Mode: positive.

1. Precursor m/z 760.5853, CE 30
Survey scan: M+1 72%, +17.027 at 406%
605.531 (51), 310.964 (30), 278.261 (30), 184.073 (999, C5H15NO4P+), 86.097 (36)
Result: Lipid: PC 34:1 (C42H82NO8P, [M+H]+). Only the total of carbons and double bonds is known. Retention 835 s.

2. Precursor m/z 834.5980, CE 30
653.282 (92), 651.535 (287, C43H71O4+), 493.307 (72, C28H46O5P+), 185.077 (138), 184.073 (999, C5H15NO4P+), 146.982 (158), 141.044 (68)
Result: Likely formula C48H84NO8P ([M+H]+, ion C48H85NO8P+). Class: Glycerophospholipids. Estimated probability 0.94. Retention 835 s.

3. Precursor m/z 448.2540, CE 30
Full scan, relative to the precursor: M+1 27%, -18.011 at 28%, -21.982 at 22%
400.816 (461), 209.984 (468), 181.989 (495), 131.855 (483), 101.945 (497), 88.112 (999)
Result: No annotation. Retention 835 s.

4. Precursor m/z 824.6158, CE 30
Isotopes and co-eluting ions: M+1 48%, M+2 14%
184.073 (999, C5H15NO4P+)
Result: Likely formula C47H86NO8P ([M+H]+, ion C47H87NO8P+). Class: Glycerophospholipids. Estimated probability 1.00. Retention 836 s.

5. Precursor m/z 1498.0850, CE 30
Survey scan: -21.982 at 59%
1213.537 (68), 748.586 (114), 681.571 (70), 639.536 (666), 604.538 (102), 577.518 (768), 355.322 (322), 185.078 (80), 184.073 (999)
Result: No confident match or formula. Retention 837 s.

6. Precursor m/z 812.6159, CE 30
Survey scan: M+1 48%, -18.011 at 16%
184.073 (999, C5H15NO4P+), 86.096 (27)
Result: Lipid PC 38:3 (C46H86NO8P, [M+H]+); chains and positions are not fixed. Estimated probability 0.96. Retention 837 s.

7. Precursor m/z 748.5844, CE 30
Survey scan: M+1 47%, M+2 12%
184.073 (999, C5H15NO4P+), 86.096 (24)
Result: Likely formula C41H82NO8P ([M+H]+, ion C41H83NO8P+). Class: Glycerophospholipids. Estimated probability 0.99. Retention 839 s.

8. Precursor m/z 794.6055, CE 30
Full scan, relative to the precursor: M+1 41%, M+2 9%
184.073 (999, C5H15NO4P+), 125.000 (24), 86.097 (33)
Result: Likely formula C46H84NO7P ([M+H]+, ion C46H85NO7P+). Class: Glycerophospholipids. Estimated probability 0.96. Retention 839 s.

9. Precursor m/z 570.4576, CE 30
177.113 (319, C8H17O4+), 133.086 (999, C6H13O3+), 128.892 (276), 118.953 (201), 96.894 (213), 89.059 (898, C4H9O2+)
Result: Likely formula C29H60O9 ([M+NH4]+, ion C29H64NO9+). Class: Organooxygen compounds. Estimated probability 0.91. Retention 839 s.
Possible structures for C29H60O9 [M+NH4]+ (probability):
- CCCCCCCCCCCC(C)OCCOCCOCCOCCOCCOCCOCCOCCO 0.26
- CCCCCCCCCCCCCOCCOCCOCCOCCOCCOCCOCCOCCO 0.14
- CCCCCCCCCCC(CC)OCCOCCOCCOCCOCCOCCOCCOCCO (in silico) 0.04
- CCCCCCC(CCCCCC)OCCOCCOCCOCCOCCOCCOCCOCCO (in silico) 0.03
- other 0.53

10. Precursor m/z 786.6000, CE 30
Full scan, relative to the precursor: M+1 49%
184.073 (999, C5H15NO4P+), 86.096 (29)
Result: The ion is C44H85NO8P+. Class: Glycerophospholipids. Estimated probability 1.00. Retention 840 s.

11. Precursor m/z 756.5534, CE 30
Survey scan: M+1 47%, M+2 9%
616.538 (97), 615.534 (999, C40H71O4+), 332.295 (29), 327.289 (26), 253.253 (35), 163.148 (43, C12H19+), 135.118 (26), 123.117 (36), 121.100 (40, C9H13+), 109.101 (54, C8H13+), 107.086 (36), 97.101 (37), 95.085 (89, C7H11+), 93.070 (51, C7H9+), 85.101 (24), 83.086 (30), 81.070 (64, C6H9+)
Result: PE 37:3, C42H78NO8P, [M+H]+; phosphatidylethanolamine by its class-specific fragments. Retention 841 s.

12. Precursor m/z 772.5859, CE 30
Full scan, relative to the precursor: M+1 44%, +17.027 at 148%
604.544 (46), 603.539 (283), 185.077 (63), 184.073 (999, C5H15NO4P+), 170.057 (51, C4H13NO4P+), 95.086 (31), 86.096 (33), 84.918 (30)
Result: The ion is C43H83NO8P+. Class: Glycerophospholipids. Estimated probability 0.99. Retention 841 s.

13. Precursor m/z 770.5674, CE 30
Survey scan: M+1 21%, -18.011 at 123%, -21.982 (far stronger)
711.503 (69), 587.503 (147, C38H67O4+), 565.518 (91, C36H69O4+), 487.013 (59), 314.237 (57), 184.073 (999), 146.982 (273, C2H5NaO4P+), 86.096 (72, C5H12N+)
Result: The ion is C41H82NNaO8P+. Class: Glycerophospholipids. This ion alone may not settle the call. Estimated probability 0.95. Retention 841 s.

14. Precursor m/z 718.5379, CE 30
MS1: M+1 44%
578.522 (102), 577.518 (999, C37H69O4+), 265.252 (22), 137.132 (21), 135.117 (33), 123.116 (32), 121.101 (28), 111.117 (26), 109.101 (62, C8H13+), 97.101 (51, C7H13+), 95.085 (89, C7H11+), 85.101 (24), 83.085 (56, C6H11+), 81.070 (57, C6H9+)
Result: PE 34:1, C39H76NO8P, [M+H]+; phosphatidylethanolamine by its class-specific fragments. Retention 842 s.

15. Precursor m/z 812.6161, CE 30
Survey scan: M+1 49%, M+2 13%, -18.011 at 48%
184.073 (999, C5H15NO4P+), 86.096 (37)
Result: Lipid PC 38:3 (C46H86NO8P, [M+H]+); chains and positions are not fixed. Estimated probability 0.96. Retention 843 s.

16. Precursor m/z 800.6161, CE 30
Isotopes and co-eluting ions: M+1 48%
184.073 (999, C5H15NO4P+), 86.096 (29)
Result: Likely formula C45H86NO8P ([M+H]+, ion C45H87NO8P+). Class: Glycerophospholipids. Estimated probability 0.98. Retention 844 s.

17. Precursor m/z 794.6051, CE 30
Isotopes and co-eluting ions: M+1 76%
653.548 (39), 184.073 (999, C5H15NO4P+)
Result: ether phosphatidylcholine; PC O-38:5; C46H84NO7P; [M+H]+. Sum composition; the individual chains are not resolved. Retention 845 s.

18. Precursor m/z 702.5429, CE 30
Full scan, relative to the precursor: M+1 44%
561.524 (811, C37H69O3+), 259.995 (333), 133.086 (676), 98.887 (338), 89.060 (999)
Result: The ion is C39H77NO7P+. Class: Glycerophospholipids. Estimated probability 0.90. Retention 846 s.

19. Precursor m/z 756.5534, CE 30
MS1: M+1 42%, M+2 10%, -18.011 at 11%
616.541 (78), 615.535 (999, C40H71O4+), 371.310 (27), 363.293 (20), 355.321 (26), 253.254 (32), 184.075 (23), 163.148 (43, C12H19+), 135.117 (20), 133.101 (21), 123.117 (27), 121.101 (43, C9H13+), 111.117 (39), 109.101 (57, C8H13+), 107.085 (32), 97.101 (39), 95.085 (93, C7H11+), 93.070 (61, C7H9+), 91.054 (25), 83.085 (29), 81.070 (96, C6H9+)
Result: Fragments are those of a phosphatidylethanolamine. Mass fits PE 37:3, C42H78NO8P, as [M+H]+. Retention 847 s.

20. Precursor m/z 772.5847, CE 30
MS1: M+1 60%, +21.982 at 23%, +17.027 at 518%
604.537 (90), 603.535 (999, C39H71O4+), 589.038 (42), 527.693 (47), 259.211 (43), 230.205 (39), 185.078 (70), 184.073 (965, C5H15NO4P+), 170.058 (258, C4H13NO4P+), 135.117 (59, C10H15+), 121.102 (61, C9H13+), 104.013 (41), 97.101 (78, C7H13+), 95.085 (96, C7H11+), 83.086 (82, C6H11+), 81.070 (87, C6H9+)
Result: The ion is C43H83NO8P+. Class: Glycerophospholipids. Estimated probability 0.99. Retention 847 s.

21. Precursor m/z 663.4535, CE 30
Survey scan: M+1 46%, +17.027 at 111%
663.452 (36, precursor), 607.391 (215, C38H56O4P+ loss of C4H8), 552.331 (41), 551.328 (569, C34H48O4P+), 496.269 (63), 495.265 (999, C30H40O4P+), 439.203 (256, C26H32O4P+), 383.141 (47, C22H24O4P+)
Result: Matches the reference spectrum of Tris(2,4-di-tert-butylphenyl)phosphate. Formula C42H63O4P, ion [M+H]+, structure CC(C)(C)c1ccc(OP(=O)(Oc2ccc(C(C)(C)C)cc2C(C)(C)C)Oc2ccc(C(C)(C)C)cc2C(C)(C)C)c(C(C)(C)C)c1. (Organic phosphoric acids and derivatives). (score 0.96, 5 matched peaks). Retention 847 s.

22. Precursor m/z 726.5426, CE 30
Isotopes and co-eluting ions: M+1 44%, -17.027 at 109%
406.719 (31), 392.292 (199, C20H43NO4P+), 349.275 (56), 335.258 (999, C21H35O3+), 307.299 (84, C21H39O+), 294.315 (87, C20H40N+), 187.147 (35), 184.075 (26), 149.133 (34), 109.101 (75, C8H13+), 107.085 (52, C8H11+), 97.065 (36), 95.085 (108, C7H11+), 93.070 (67, C7H9+), 81.070 (116, C6H9+), 79.054 (58, C6H7+)
Result: The ion is C41H77NO7P+. Class: Glycerophospholipids. Estimated probability 0.98. Retention 847 s.

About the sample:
Species: Caenorhabditis elegans
Acquired on: Thermo Orbitrap ID-X Tribrid
Genotype: wild type
Medium: NGM plates with OP50, 51 mM NaCl
Time: day 1 adult
Method: positive mode lipidomics, C18
Material: whole worms (day 1 adults)
Run details: sample source: C.Elegans tissue
Title: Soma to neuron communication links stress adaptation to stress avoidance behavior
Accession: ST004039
